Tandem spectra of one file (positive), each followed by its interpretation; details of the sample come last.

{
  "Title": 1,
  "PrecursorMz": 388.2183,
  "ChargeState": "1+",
  "ions": [[209.1388, 100, "C9H21O5+"], [151.0969, 46, "C6H15O4+"], [147.0444, 20, "C9H7O2+"], [133.0863, 14, "C6H13O3+"], [127.0391, 2], [121.0289, 7, "C7H5O2+"], [119.0496, 5, "C8H7O+"], [107.0707, 4, "C4H11O3+"], [103.0761, 4], [97.0289, 3], [91.0549, 2], [89.0605, 66, "C4H9O2+"], [85.0292, 9, "C4H5O2+"], [69.0342, 2], [59.0501, 9, "C3H7O+"]]
}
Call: Likely formula C15H30O10 ([M+NH4]+, ion C15H34NO10+). Likely class: Organooxygen compounds. Estimated probability 0.99. CE 27.5.

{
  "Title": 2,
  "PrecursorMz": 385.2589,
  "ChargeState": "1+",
  "ions": [[367.2485, 30, "C21H35O5+ (loss of H2O)"], [351.2533, 73], [305.2113, 23, "C19H29O3+ (loss of C2H8O3)"], [293.2115, 90, "C18H29O3+ (loss of C3H8O3)"], [181.1226, 100, "C11H17O2+"], [165.1276, 17, "C11H17O+"], [131.0859, 18, "C10H11+"], [121.1016, 16, "C9H13+"], [121.0652, 20, "C8H9O+"], [109.0654, 18, "C7H9O+"], [105.0705, 16, "C8H9+"], [95.0862, 22, "C7H11+"], [93.0705, 32, "C7H9+"], [81.0706, 34, "C6H9+"], [79.0550, 19, "C6H7+"], [71.0864, 18, "C5H11+"], [67.0551, 27, "C5H7+"], [55.0552, 23, "C4H7+"]]
}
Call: Likely formula C21H36O6 ([M+H]+, ion C21H37O6+). Estimated probability 0.80. CE 27.5.

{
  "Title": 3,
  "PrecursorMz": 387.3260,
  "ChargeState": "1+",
  "ions": [[387.3256, 69, "precursor"], [205.1949, 13, "C15H25+"], [181.1223, 17, "C11H17O2+"], [163.1118, 11, "C11H15O+"], [137.1328, 15, "C10H17+"], [135.1173, 16, "C10H15+"], [123.1173, 23, "C9H15+"], [121.1014, 24, "C9H13+"], [119.0859, 12, "C9H11+"], [111.0809, 19, "C7H11O+"], [109.1017, 39, "C8H13+"], [107.0860, 23, "C8H11+"], [95.0861, 61, "C7H11+"], [93.0705, 17, "C7H9+"], [85.0655, 100, "C5H9O+"], [81.0706, 28, "C6H9+"], [69.0707, 26, "C5H9+"], [67.0551, 13, "C5H7+"]]
}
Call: Ion formula C26H43O2+; adduct and structure open. Estimated probability 0.99. CE 27.5.

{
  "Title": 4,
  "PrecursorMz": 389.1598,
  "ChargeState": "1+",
  "ions": [[389.1597, 64, "precursor"], [371.1493, 15, "C21H23O6+ (loss of H2O)"], [339.1235, 12, "C20H19O5+ (loss of CH6O2)"], [209.0810, 60, "C11H13O4+"], [189.0913, 12, "C12H13O2+"], [181.0497, 100, "C9H9O4+"], [177.0549, 40, "C10H9O3+"], [175.0757, 15, "C11H11O2+"], [167.0706, 28, "C9H11O3+"], [163.0753, 8, "C10H11O2+"], [157.0648, 10, "C11H9O+"], [149.0598, 11, "C9H9O2+"], [137.0599, 35, "C8H9O2+"], [131.0493, 21, "C9H7O+"], [107.0496, 11, "C7H7O+"], [103.0547, 15, "C8H7+"], [65.0394, 9, "C5H5+"], [55.0188, 36, "C3H3O+"]]
}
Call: Ion formula C21H25O7+; adduct and structure open. Estimated probability 1.00. CE 27.5.

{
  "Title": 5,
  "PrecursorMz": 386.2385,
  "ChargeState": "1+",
  "ions": [[207.1593, 100, "C10H23O4+"], [151.0967, 24, "C6H15O4+"], [145.1224, 11, "C8H17O2+"], [145.0490, 2], [133.0861, 18, "C6H13O3+"], [127.0389, 2], [109.0288, 2], [107.0706, 3], [101.0967, 11, "C6H13O+"], [97.0290, 5, "C5H5O2+"], [89.0604, 61, "C4H9O2+"], [85.0292, 16, "C4H5O2+"], [83.0861, 2], [69.0344, 4], [57.0708, 11, "C4H9+"], [55.0552, 6, "C4H7+"]]
}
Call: Likely formula C16H32O9 ([M+NH4]+, ion C16H36NO9+). Likely class: Organooxygen compounds. Estimated probability 1.00. CE 27.5.
Structure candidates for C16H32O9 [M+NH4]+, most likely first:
CCCCOCCOCCOCCOC1OC(CO)C(O)C(O)C1O (in silico) (22%)
other (78%)

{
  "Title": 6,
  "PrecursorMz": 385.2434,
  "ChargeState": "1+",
  "ions": [[327.2024, 11, "C14H31O8+ (loss of C3H6O)"], [283.1747, 3], [273.0395, 5], [223.1333, 3], [205.1218, 3], [201.0543, 5], [177.1124, 14, "C8H17O4+"], [167.0706, 3], [163.1127, 3], [137.0599, 21, "C8H9O2+"], [133.0862, 58, "C6H13O3+"], [105.0705, 2], [103.0759, 3], [89.0604, 100, "C4H9O2+"], [87.0448, 5, "C4H7O2+"], [86.0972, 3], [85.0290, 3], [59.0501, 7, "C3H7O+"]]
}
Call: Likely formula C17H36O9 ([M+H]+, ion C17H37O9+). Estimated probability 0.91. CE 27.5.
Structure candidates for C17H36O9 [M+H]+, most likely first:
COCCOCCOCCOCCOCCOCCOCCOCCO (15%)
CC(CO)OCCOCCOCCOCCOCCOCCOCCO (in silico) (8%)
CC(O)COCCOCCOCCOCCOCCOCCOCCO (5%)
OCCCOCCOCCOCCOCCOCCOCCOCCO (in silico) (3%)
other (69%)

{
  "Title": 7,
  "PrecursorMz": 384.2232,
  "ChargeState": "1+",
  "ions": [[205.1436, 13, "C10H21O4+"], [187.1330, 100, "C10H19O3+"], [169.1224, 22, "C10H17O2+"], [157.1223, 10, "C9H17O2+"], [151.1120, 19, "C10H15O+"], [139.1122, 7, "C9H15O+"], [127.0393, 4, "C6H7O3+"], [123.1170, 13, "C9H15+"], [111.1172, 4, "C8H15+"], [109.1016, 10, "C8H13+"], [107.0858, 7, "C8H11+"], [97.0653, 4], [85.0291, 12, "C4H5O2+"], [81.0706, 44, "C6H9+"], [79.0550, 5, "C6H7+"], [71.0500, 13, "C4H7O+"], [69.0706, 7, "C5H9+"], [59.0500, 4]]
}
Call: Likely formula C16H30O9 ([M+NH4]+, ion C16H34NO9+). Estimated probability 0.99. CE 27.5.

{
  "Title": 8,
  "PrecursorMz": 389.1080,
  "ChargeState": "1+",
  "ions": [[173.0446, 4], [127.0393, 100, "C6H7O3+"], [119.0343, 6, "C4H7O4+"], [109.0288, 4, "C6H5O2+"], [101.0238, 5, "C4H5O3+"], [97.0289, 4, "C5H5O2+"], [85.0291, 3, "C4H5O2+"], [81.0342, 3, "C5H5O+"], [69.0344, 3, "C4H5O+"]]
}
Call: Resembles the [M+H]+ spectrum of Licoagroside B (Cc1occc(=O)c1OC1OC(COC(=O)CC(C)(O)CC(=O)O)C(O)C(O)C1O, m/z 433.1341); the precursor differs by -C2H4O. (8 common, 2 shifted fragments) Ion C16H21O11+, neutral C16H20O11. CE 27.5.

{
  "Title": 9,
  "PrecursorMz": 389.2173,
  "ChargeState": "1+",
  "ions": [[227.1643, 57, "C13H23O3+"], [209.1539, 45, "C13H21O2+"], [209.0811, 17, "C11H13O4+"], [197.1289, 15], [191.1431, 26, "C13H19O+"], [181.0497, 26, "C9H9O4+"], [173.1329, 13, "C13H17+"], [167.1069, 73, "C10H15O2+"], [149.0963, 100, "C10H13O+"], [147.1174, 14, "C11H15+"], [133.1016, 26, "C10H13+"], [121.1016, 25, "C9H13+"], [109.0653, 23, "C7H9O+"], [107.0861, 13, "C8H11+"], [95.0499, 12, "C6H7O+"], [93.0706, 14, "C7H9+"], [85.0290, 18, "C4H5O2+"], [55.0188, 14, "C3H3O+"]]
}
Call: Likely formula C19H32O8 ([M+H]+, ion C19H33O8+). Estimated probability 0.94. CE 27.5.

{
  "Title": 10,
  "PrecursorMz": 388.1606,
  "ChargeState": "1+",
  "ions": [[249.0611, 12, "C9H13O8+"], [231.0504, 27, "C9H11O7+"], [159.0290, 14, "C6H7O5+"], [145.0497, 39, "C6H9O4+"], [127.0393, 73, "C6H7O3+"], [109.0289, 26, "C6H5O2+"], [105.0704, 13, "C8H9+"], [105.0188, 65, "C3H5O4+"], [99.0445, 13, "C5H7O2+"], [97.0652, 7, "C6H9O+"], [97.0290, 24, "C5H5O2+"], [87.0084, 39, "C3H3O3+"], [85.0291, 100, "C4H5O2+"], [81.0342, 23, "C5H5O+"], [73.0293, 6, "C3H5O2+"], [69.0344, 32, "C4H5O+"], [61.0294, 6, "C2H5O2+"], [55.0187, 7, "C3H3O+"]]
}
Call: Likely formula C17H22O9 ([M+NH4]+, ion C17H26NO9+). Estimated probability 0.99. CE 27.5.
Structure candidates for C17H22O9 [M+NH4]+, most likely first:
O=C(O)CC(=O)OCC1OC(OCCc2ccccc2)C(O)C(O)C1O (in silico) (15%)
other (85%)

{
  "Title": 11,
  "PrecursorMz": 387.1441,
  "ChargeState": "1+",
  "ions": [[387.1443, 35, "precursor"], [357.1337, 13, "C20H21O6+ (loss of CH2O)"], [235.0968, 2], [191.0704, 16, "C11H11O3+"], [181.0496, 18, "C9H9O4+"], [173.0600, 3], [167.0705, 12, "C9H11O3+"], [163.0756, 5, "C10H11O2+"], [151.0392, 13, "C8H7O3+"], [148.0519, 2], [145.0649, 3], [143.0493, 3], [137.0598, 100, "C8H9O2+"], [131.0494, 5, "C9H7O+"], [122.0366, 8], [103.0546, 4, "C8H7+"], [97.0653, 2], [94.0419, 3]]
}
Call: Ion formula C21H23O7+; adduct and structure open. Estimated probability 1.00. CE 27.5.

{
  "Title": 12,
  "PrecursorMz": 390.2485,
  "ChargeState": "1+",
  "ions": [[211.1695, 47, "C13H23O2+"], [193.1589, 21, "C13H21O+"], [175.1484, 100, "C13H19+"], [135.1170, 18, "C10H15+"], [133.1014, 76, "C10H13+"], [123.1172, 3], [119.0859, 46, "C9H11+"], [109.1016, 2, "C8H13+"], [107.0859, 10, "C8H11+"], [105.0704, 7, "C8H9+"], [99.0810, 5, "C6H11O+"], [95.0861, 11, "C7H11+"], [93.0704, 5, "C7H9+"], [91.0547, 3, "C7H7+"], [85.0292, 5, "C4H5O2+"], [81.0707, 8, "C6H9+"], [69.0707, 3, "C5H9+"], [67.0548, 2, "C5H7+"]]
}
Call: Level 3: related to the [M+NH4]+ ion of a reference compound, CC(=O)CCC1=C(C)C(OC2OC(CO)C(O)C(O)C2O)C(O)CC1(C)C, with -O (-15.9949 Da). 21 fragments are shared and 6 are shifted. Likely C19H32O7, observed as [M+NH4]+. The scaffold is a hypothesis. CE 27.5.

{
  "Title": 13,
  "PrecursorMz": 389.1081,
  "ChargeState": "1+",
  "ions": [[227.1651, 5], [213.0760, 9, "C10H13O5+"], [209.1549, 4], [197.1538, 10], [195.0657, 5, "C10H11O4+"], [179.1433, 15, "C12H19O+"], [141.0186, 4], [123.0807, 12, "C8H11O+"], [121.0288, 100, "C7H5O2+"], [97.0291, 3], [95.0860, 4, "C7H11+"], [95.0497, 2], [95.0134, 2], [86.0972, 4], [85.0656, 3], [85.0292, 9, "C4H5O2+"], [72.0815, 2], [69.0344, 3]]
}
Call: Likely formula C16H20O11 ([M+H]+, ion C16H21O11+). Likely class: Organooxygen compounds. Estimated probability 0.90. CE 27.5.

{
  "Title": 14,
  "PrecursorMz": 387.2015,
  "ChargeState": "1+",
  "ions": [[225.1486, 100, "C13H21O3+"], [207.1381, 84, "C13H19O2+"], [189.1275, 42, "C13H17O+"], [181.1224, 42, "C11H17O2+"], [165.0911, 34, "C10H13O2+"], [163.1118, 29, "C11H15O+"], [161.1326, 73, "C12H17+"], [147.1170, 28, "C11H15+"], [137.0598, 74, "C8H9O2+"], [135.0807, 31, "C9H11O+"], [123.0808, 31, "C8H11O+"], [121.1015, 43, "C9H13+"], [119.0858, 90, "C9H11+"], [107.0860, 34, "C8H11+"], [105.0704, 50, "C8H9+"], [93.0704, 32, "C7H9+"], [85.0291, 50, "C4H5O2+"], [69.0343, 27, "C4H5O+"]]
}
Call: Likely formula C19H30O8 ([M+H]+, ion C19H31O8+). Estimated probability 0.92. CE 27.5.

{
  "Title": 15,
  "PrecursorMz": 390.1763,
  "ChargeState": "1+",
  "ions": [[390.1821, 49], [228.1254, 5], [211.0969, 16, "C11H15O4+"], [193.0864, 76, "C11H13O3+"], [161.0601, 100, "C10H9O2+"], [151.0757, 4, "C9H11O2+"], [143.0607, 5], [133.0651, 43, "C9H9O+"], [119.0499, 5, "C8H7O+"], [115.0547, 12, "C9H7+"], [105.0705, 49, "C8H9+"], [103.0549, 7, "C8H7+"], [100.0764, 42], [91.0550, 6, "C7H7+"], [85.0292, 17, "C4H5O2+"], [82.0660, 11], [79.0552, 6, "C6H7+"], [69.0344, 5, "C4H5O+"]]
}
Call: Ion formula C17H28NO9+; adduct and structure open. Likely class: Organooxygen compounds. Estimated probability 1.00. CE 27.5.

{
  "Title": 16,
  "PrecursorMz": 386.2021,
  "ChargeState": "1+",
  "ions": [[259.0811, 10], [237.1341, 7, "C10H21O6+"], [223.0595, 6], [163.0602, 28, "C6H11O5+"], [145.0496, 47, "C6H9O4+"], [133.0497, 47, "C5H9O4+"], [127.0393, 30, "C6H7O3+"], [115.0393, 39, "C5H7O3+"], [109.0288, 7, "C6H5O2+"], [97.0290, 55, "C5H5O2+"], [87.0447, 16, "C4H7O2+"], [85.0291, 100, "C4H5O2+"], [81.0343, 6, "C5H5O+"], [73.0292, 59, "C3H5O2+"], [69.0343, 39, "C4H5O+"], [61.0293, 13, "C2H5O2+"], [57.0343, 17, "C3H5O+"], [55.0187, 7, "C3H3O+"]]
}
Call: Likely formula C15H28O10 ([M+NH4]+, ion C15H32NO10+). Estimated probability 0.96. CE 27.5.
Structure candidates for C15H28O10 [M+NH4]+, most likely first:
CCCCOC1OC(COC2OCC(O)C(O)C2O)C(O)C(O)C1O (in silico) (7%)
CCC(C)OC1OC(COC2OCC(O)C(O)C2O)C(O)C(O)C1O (in silico) (5%)
CC(C)COC1OC(COC2OCC(O)C(O)C2O)C(O)C(O)C1O (in silico) (4%)
other (84%)

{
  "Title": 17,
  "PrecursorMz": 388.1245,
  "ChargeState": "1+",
  "ions": [[388.1224, 6, "precursor"], [226.1270, 6], [224.0455, 23], [223.0423, 10], [208.0927, 6], [198.0764, 80, "C9H12NO4+"], [180.0657, 23, "C9H10NO3+"], [147.0441, 10, "C9H7O2+"], [127.0392, 7, "C6H7O3+"], [124.0396, 100, "C6H6NO2+"], [121.0290, 8, "C7H5O2+"], [106.0292, 30, "C6H4NO+"], [97.0290, 10, "C5H5O2+"], [87.0448, 9, "C4H7O2+"], [85.0292, 22, "C4H5O2+"], [71.0134, 6, "C3H3O2+"], [69.0342, 5, "C4H5O+"], [59.0499, 6, "C3H7O+"]]
}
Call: Ion formula C16H22NO10+; adduct and structure open. Estimated probability 0.96. CE 27.5.

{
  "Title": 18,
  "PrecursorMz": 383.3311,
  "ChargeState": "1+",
  "ions": [[383.3321, 38, "precursor"], [365.3207, 11, "C27H41+ (loss of H2O)"], [191.1796, 18, "C14H23+"], [175.1484, 24, "C13H19+"], [163.1481, 12, "C12H19+"], [161.1327, 92, "C12H17+"], [147.1168, 13, "C11H15+"], [135.1170, 15, "C10H15+"], [133.1015, 15, "C10H13+"], [121.1015, 13, "C9H13+"], [119.0859, 50, "C9H11+"], [109.1016, 10, "C8H13+"], [107.0860, 22, "C8H11+"], [105.0704, 100, "C8H9+"], [95.0862, 26, "C7H11+"], [93.0705, 19, "C7H9+"], [91.0550, 9, "C7H7+"], [81.0707, 26, "C6H9+"]]
}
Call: Ion formula C27H43O+; adduct and structure open. Estimated probability 1.00. CE 27.5.

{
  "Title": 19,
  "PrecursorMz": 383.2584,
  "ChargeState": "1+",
  "ions": [[383.2586, 100, "precursor"], [221.1539, 83, "C14H21O2+"], [165.0913, 31, "C10H13O2+"], [157.1016, 48, "C12H13+"], [151.0757, 40, "C9H11O2+"], [145.1015, 41, "C11H13+"], [143.0859, 30, "C11H11+"], [131.0860, 28, "C10H11+"], [123.0809, 32, "C8H11O+"], [121.1015, 46, "C9H13+"], [119.0860, 55, "C9H11+"], [107.0861, 49, "C8H11+"], [105.0705, 74, "C8H9+"], [95.0862, 41, "C7H11+"], [93.0706, 83, "C7H9+"], [91.0549, 39, "C7H7+"], [81.0707, 32, "C6H9+"], [79.0550, 30, "C6H7+"]]
}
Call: Likely formula C25H34O3 ([M+H]+, ion C25H35O3+). Likely class: Prenol lipids. Estimated probability 0.74. CE 27.5.
Structure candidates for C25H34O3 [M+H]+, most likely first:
5,6-epoxy-3-hydroxy-5,6-dihydro-12'-apo-beta-caroten-12'-al, CC(C=O)=CC=CC=C(C)C=CC=C(C)C=CC12OC1(C)CC(O)CC2(C)C (25%)
CC(C=O)=CC=CC=C(C)C=CC=C(C)C=C=C1C(C)(C)CC(O)CC1(C)O (4%)
CC(C=CC=C(C)C=CC1=C(C)C(=O)C(O)CC1(C)C)=CC=CC=C(C)CO (in silico) (3%)
other (68%)

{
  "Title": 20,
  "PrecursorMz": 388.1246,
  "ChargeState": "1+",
  "ions": [[388.1235, 7, "precursor"], [198.0765, 95, "C9H12NO4+"], [180.0659, 24, "C9H10NO3+"], [140.0708, 7, "C7H10NO2+"], [131.0343, 5, "C5H7O4+"], [124.0397, 100, "C6H6NO2+"], [113.0239, 4, "C5H5O3+"], [106.0294, 30, "C6H4NO+"], [99.0447, 4], [99.0084, 5, "C4H3O3+"], [97.0291, 9, "C5H5O2+"], [87.0449, 6, "C4H7O2+"], [85.0292, 16, "C4H5O2+"], [78.0347, 6, "C5H4N+"], [71.0501, 3], [71.0136, 4, "C3H3O2+"], [69.0344, 4], [57.0345, 4]]
}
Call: Ion formula C16H22NO10+; adduct and structure open. Estimated probability 0.96. CE 27.5.

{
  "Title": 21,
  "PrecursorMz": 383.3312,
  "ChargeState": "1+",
  "ions": [[383.3319, 33, "precursor"], [191.1794, 15, "C14H23+"], [175.1485, 21, "C13H19+"], [163.1480, 9, "C12H19+"], [161.1327, 92, "C12H17+"], [147.1171, 13, "C11H15+"], [135.1168, 16, "C10H15+"], [133.1014, 16, "C10H13+"], [121.1016, 11, "C9H13+"], [119.0859, 49, "C9H11+"], [109.1017, 19, "C8H13+"], [107.0861, 22, "C8H11+"], [105.0704, 100, "C8H9+"], [95.0862, 29, "C7H11+"], [93.0706, 17, "C7H9+"], [91.0549, 13, "C7H7+"], [81.0706, 26, "C6H9+"], [67.0551, 11, "C5H7+"]]
}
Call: Ion formula C27H43O+; adduct and structure open. Estimated probability 1.00. CE 27.5.

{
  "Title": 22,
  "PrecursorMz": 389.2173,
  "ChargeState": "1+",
  "ions": [[227.1648, 13, "C13H23O3+"], [209.1539, 100, "C13H21O2+"], [191.1430, 42, "C13H19O+"], [173.1328, 31, "C13H17+"], [169.1224, 12, "C10H17O2+"], [153.0912, 38, "C9H13O2+"], [151.1120, 16, "C10H15O+"], [133.1015, 80, "C10H13+"], [131.0857, 12, "C10H11+"], [123.1172, 19, "C9H15+"], [121.1015, 12, "C9H13+"], [109.1017, 43, "C8H13+"], [107.0860, 19, "C8H11+"], [99.0447, 23, "C5H7O2+"], [95.0498, 77, "C6H7O+"], [93.0705, 13, "C7H9+"], [85.0291, 21, "C4H5O2+"], [71.0499, 11, "C4H7O+"]]
}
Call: Likely formula C19H32O8 ([M+H]+, ion C19H33O8+). Estimated probability 0.95. CE 27.5.

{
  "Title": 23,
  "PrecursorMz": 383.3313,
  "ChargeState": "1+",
  "ions": [[383.3313, 56, "precursor"], [245.2271, 44, "C18H29+"], [205.1954, 33, "C15H25+"], [179.1428, 29, "C12H19O+"], [151.1486, 17], [149.1324, 23, "C11H17+"], [137.1329, 21, "C10H17+"], [135.1172, 30, "C10H15+"], [123.1170, 16, "C9H15+"], [121.1014, 42, "C9H13+"], [119.0859, 21, "C9H11+"], [109.1017, 78, "C8H13+"], [107.0861, 42, "C8H11+"], [95.0862, 100, "C7H11+"], [93.0706, 24, "C7H9+"], [81.0707, 41, "C6H9+"], [69.0708, 26, "C5H9+"], [67.0550, 22, "C5H7+"]]
}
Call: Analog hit: Katonic acid methyl ester | COC(=O)C1(C)CCC2(C)CCC3(C)C(=CCC4C5(C)CCC(O)C(C)(C)C5CCC43C)C2C1 | [M+H-H2O]+ | delta -70.0419 | -C4H6O. (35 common, 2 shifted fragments) Ion formula C27H43O+. The formula is firmer than the structure. CE 27.5.

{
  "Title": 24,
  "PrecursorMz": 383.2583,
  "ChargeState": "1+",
  "ions": [[383.2584, 93, "precursor"], [221.1537, 100, "C14H21O2+"], [203.1430, 34, "C14H19O+"], [165.0912, 38, "C10H13O2+"], [157.1015, 42, "C12H13+"], [151.0754, 36, "C9H11O2+"], [149.0962, 36, "C10H13O+"], [145.1012, 37, "C11H13+"], [131.0857, 36, "C10H11+"], [121.1016, 51, "C9H13+"], [119.0859, 55, "C9H11+"], [107.0859, 44, "C8H11+"], [105.0703, 78, "C8H9+"], [95.0861, 40, "C7H11+"], [93.0705, 97, "C7H9+"], [91.0548, 47, "C7H7+"], [81.0706, 39, "C6H9+"], [79.0550, 33, "C6H7+"]]
}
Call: Likely formula C25H34O3 ([M+H]+, ion C25H35O3+). Estimated probability 0.74. CE 27.5.
Structure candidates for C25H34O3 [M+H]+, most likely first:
5,6-epoxy-3-hydroxy-5,6-dihydro-12'-apo-beta-caroten-12'-al, CC(C=O)=CC=CC=C(C)C=CC=C(C)C=CC12OC1(C)CC(O)CC2(C)C (25%)
CC(C=O)=CC=CC=C(C)C=CC=C(C)C=C=C1C(C)(C)CC(O)CC1(C)O (4%)
CC(C=CC=C(C)C=CC1=C(C)C(=O)C(O)CC1(C)C)=CC=CC=C(C)CO (in silico) (3%)
other (68%)

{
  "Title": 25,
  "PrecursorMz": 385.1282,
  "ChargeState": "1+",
  "ions": [[385.1282, 15, "precursor"], [329.0658, 100, "C17H13O7+ (loss of C4H8)"], [314.0424, 9], [286.0472, 5], [258.0527, 6], [247.0606, 3], [232.0367, 3], [183.0293, 3], [153.0184, 2], [147.0443, 15, "C9H7O2+"]]
}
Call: Likely formula C21H20O7 ([M+H]+, ion C21H21O7+). Likely class: Flavonoids. Estimated probability 0.90. CE 27.5.
Structure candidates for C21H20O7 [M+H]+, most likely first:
COc1cc(-c2oc3c(CC=C(C)C)c(O)cc(O)c3c(=O)c2O)ccc1O (9%)
COc1c(-c2ccc(O)c(O)c2)oc2c(CC=C(C)C)c(O)cc(O)c2c1=O (3%)
other (88%)

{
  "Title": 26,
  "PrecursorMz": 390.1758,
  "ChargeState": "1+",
  "ions": [[228.1248, 5], [211.0965, 16, "C11H15O4+"], [193.0862, 71, "C11H13O3+"], [161.0599, 100, "C10H9O2+"], [143.0603, 5], [133.0650, 49, "C9H9O+"], [119.0493, 7, "C8H7O+"], [118.0421, 5], [115.0549, 10, "C9H7+"], [105.0704, 52, "C8H9+"], [103.0544, 6, "C8H7+"], [100.0762, 58], [97.0289, 5, "C5H5O2+"], [91.0547, 5, "C7H7+"], [85.0292, 16, "C4H5O2+"], [82.0659, 18], [79.0549, 7, "C6H7+"], [69.0344, 6, "C4H5O+"]]
}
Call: Ion formula C17H28NO9+; adduct and structure open. Estimated probability 1.00. CE 27.5.

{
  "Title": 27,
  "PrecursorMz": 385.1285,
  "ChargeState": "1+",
  "ions": [[385.1284, 100, "precursor"], [367.1180, 19, "C21H19O6+ (loss of H2O)"], [352.0943, 6, "C20H16O6+•"], [351.0870, 3, "C20H15O6+ (loss of CH6O)"], [337.0707, 18, "C19H13O6+ (loss of C2H8O)"], [325.0709, 18, "C18H13O6+ (loss of C3H8O)"], [313.0709, 33, "C17H13O6+ (loss of C4H8O)"], [310.0474, 15, "C17H10O6+•"], [309.0394, 2], [300.0627, 4, "C16H12O6+•"], [299.0552, 2, "C16H11O6+ (loss of C5H10O)"], [298.0475, 7, "C16H10O6+•"], [270.0525, 9, "C15H10O5+•"], [269.0447, 2, "C15H9O5+"], [183.0805, 2, "C13H11O+"], [183.0291, 9, "C8H7O5+"], [169.0133, 5, "C7H5O5+"], [168.0056, 4, "C7H4O5+•"]]
}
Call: Likely formula C21H20O7 ([M+H]+, ion C21H21O7+). Estimated probability 0.98. CE 27.5.

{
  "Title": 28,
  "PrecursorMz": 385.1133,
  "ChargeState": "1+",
  "ions": [[307.0816, 6, "C15H15O7+ (loss of C2H6O3)"], [261.0762, 11, "C14H13O5+"], [251.0915, 23, "C13H15O5+"], [233.0448, 8, "C12H9O5+"], [231.0653, 6, "C13H11O4+"], [207.0658, 9, "C11H11O4+"], [205.0860, 6, "C12H13O3+"], [193.0863, 65, "C11H13O3+"], [167.0706, 30, "C9H11O3+"], [161.0600, 100, "C10H9O2+"], [133.0650, 52, "C9H9O+"], [115.0546, 12, "C9H7+"], [105.0704, 58, "C8H9+"], [103.0546, 7, "C8H7+"], [97.0290, 6, "C5H5O2+"], [91.0549, 6, "C7H7+"], [85.0291, 10, "C4H5O2+"], [79.0550, 6, "C6H7+"]]
}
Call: Ion formula C17H21O10+; adduct and structure open. Estimated probability 0.99. CE 27.5.

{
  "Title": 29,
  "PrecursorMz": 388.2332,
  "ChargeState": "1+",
  "ions": [[335.1125, 15], [289.1072, 24], [209.1539, 100, "C13H21O2+"], [191.1433, 76, "C13H19O+"], [173.1326, 23, "C13H17+"], [153.0910, 9, "C9H13O2+"], [149.0960, 7, "C10H13O+"], [135.0806, 12, "C9H11O+"], [131.0856, 10, "C10H11+"], [125.0965, 22, "C8H13O+"], [123.1172, 7, "C9H15+"], [121.1015, 10, "C9H13+"], [107.0862, 15, "C8H11+"], [97.0654, 28, "C6H9O+"], [95.0863, 7, "C7H11+"], [85.0291, 7, "C4H5O2+"], [69.0707, 7, "C5H9+"], [69.0344, 50, "C4H5O+"]]
}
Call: Likely formula C19H30O7 ([M+NH4]+, ion C19H34NO7+). Estimated probability 0.97. CE 27.5.
